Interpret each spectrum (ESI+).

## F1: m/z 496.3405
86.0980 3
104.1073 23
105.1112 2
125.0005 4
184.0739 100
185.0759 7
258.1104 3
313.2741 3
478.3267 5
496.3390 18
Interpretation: LPC 16:0, C24H50NO7P, [M+H]+; lysophosphatidylcholine by its class-specific fragments. The spectrum gives chain length, not branching or attachment site. RT = 7.0 min.
Annotated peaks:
  104.1073: C5H14NO+
  184.0739: C5H15NO4P+
  478.3267: C24H49NO6P+
  496.3390: C24H51NO7P+ precursor

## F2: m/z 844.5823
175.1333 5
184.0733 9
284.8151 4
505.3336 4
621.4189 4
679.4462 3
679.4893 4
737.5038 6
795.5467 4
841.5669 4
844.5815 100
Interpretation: Precursor ion composition C49H83NO8P+; no structure assigned. RT = 10.5 min.
Annotated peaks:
  175.1333: C9H19O3+
  184.0733: C5H15NO4P+
  505.3336: C33H45O4+
  844.5815: C49H83NO8P+ precursor

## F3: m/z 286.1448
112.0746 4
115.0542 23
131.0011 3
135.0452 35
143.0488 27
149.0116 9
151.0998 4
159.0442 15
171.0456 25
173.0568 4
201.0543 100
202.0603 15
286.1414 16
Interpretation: [M+H]+ of Piperine (C17H19NO3); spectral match. c1cc2c(cc1C=CC=CC(=O)N1CCCCC1)OCO2. (Alkaloids and derivatives). RT = 6.1 min.
Annotated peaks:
  115.0542: C9H7+
  143.0488: C10H7O+
  159.0442: C10H7O2+
  201.0543: C12H9O3+
  286.1414: C17H20NO3+ precursor

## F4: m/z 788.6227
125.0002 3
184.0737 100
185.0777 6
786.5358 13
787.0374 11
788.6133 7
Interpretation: C44H87NO8P+; most likely C44H86NO8P as [M+H]+. No structure assigned. Likely class: Glycerophospholipids. RT = 10.0 min.
Annotated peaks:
  184.0737: C5H15NO4P+
  788.6133: C44H87NO8P+ precursor

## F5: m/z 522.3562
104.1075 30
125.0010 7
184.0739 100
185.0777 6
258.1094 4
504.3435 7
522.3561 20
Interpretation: [M+H]+ of LPC 18:1, C26H52NO7P (rule-based lipid annotation). The chain is known only by its carbons and double bonds. RT = 7.2 min.
Annotated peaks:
  104.1075: C5H14NO+
  184.0739: C5H15NO4P+
  258.1094: C8H21NO6P+
  504.3435: C26H51NO6P+
  522.3561: C26H53NO7P+ precursor

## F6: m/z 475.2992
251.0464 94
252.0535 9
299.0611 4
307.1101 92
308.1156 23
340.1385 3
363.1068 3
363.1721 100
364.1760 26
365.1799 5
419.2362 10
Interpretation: C28H44O4P+; most likely C28H43O4P as [M+H]+. No structure assigned. RT = 8.3 min.
Annotated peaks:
  251.0464: C12H12O4P+
  307.1101: C16H20O4P+
  363.1721: C20H28O4P+
  419.2362: C24H36O4P+
Chance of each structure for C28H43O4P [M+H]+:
  bis(2,4-ditert-butylphenyl) hydrogen phosphate, CC(C)(C)c1ccc(OP(=O)(O)Oc2ccc(C(C)(C)C)cc2C(C)(C)C)c(C(C)(C)C)c1: 30%
  bis(2,6-ditert-butylphenyl) hydrogen phosphate, CC(C)(C)c1cccc(C(C)(C)C)c1OP(=O)(O)Oc1c(C(C)(C)C)cccc1C(C)(C)C: 7%
  CC(C)(C)CC(C)(C)c1ccc(OP(=O)(O)Oc2ccc(C(C)(C)CC(C)(C)C)cc2)cc1: 4%
  bis(3,5-ditert-butylphenyl) hydrogen phosphate, CC(C)(C)c1cc(OP(=O)(O)Oc2cc(C(C)(C)C)cc(C(C)(C)C)c2)cc(C(C)(C)C)c1: 3%
  not listed: 56%

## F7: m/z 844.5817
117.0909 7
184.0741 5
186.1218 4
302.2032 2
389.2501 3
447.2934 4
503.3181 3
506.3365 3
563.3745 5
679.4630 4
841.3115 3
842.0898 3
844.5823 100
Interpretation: Formula only (level 4): ion C49H83NO8P+; adduct uncertain. RT = 10.5 min.
Annotated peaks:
  117.0909: C6H13O2+
  184.0741: C5H15NO4P+
  503.3181: C29H46NO4P+•
  563.3745: C36H51O5+
  844.5823: C49H83NO8P+ precursor

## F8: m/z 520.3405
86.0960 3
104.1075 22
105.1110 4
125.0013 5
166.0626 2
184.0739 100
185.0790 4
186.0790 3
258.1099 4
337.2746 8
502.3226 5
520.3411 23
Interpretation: lysophosphatidylcholine; LPC 18:2; C26H50NO7P; [M+H]+. RT = 6.8 min.
Annotated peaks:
  104.1075: C5H14NO+
  184.0739: C5H15NO4P+
  258.1099: C8H21NO6P+
  337.2746: C21H37O3+
  520.3411: C26H51NO7P+ precursor

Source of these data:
Acquired on: maXis
Method: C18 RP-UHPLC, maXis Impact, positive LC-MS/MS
Run type: blank
Data set: GFOP - Food - Plate13 complex
Keywords: Global FoodOmics, GFOP, food, complex foods, metabolome, microbiome
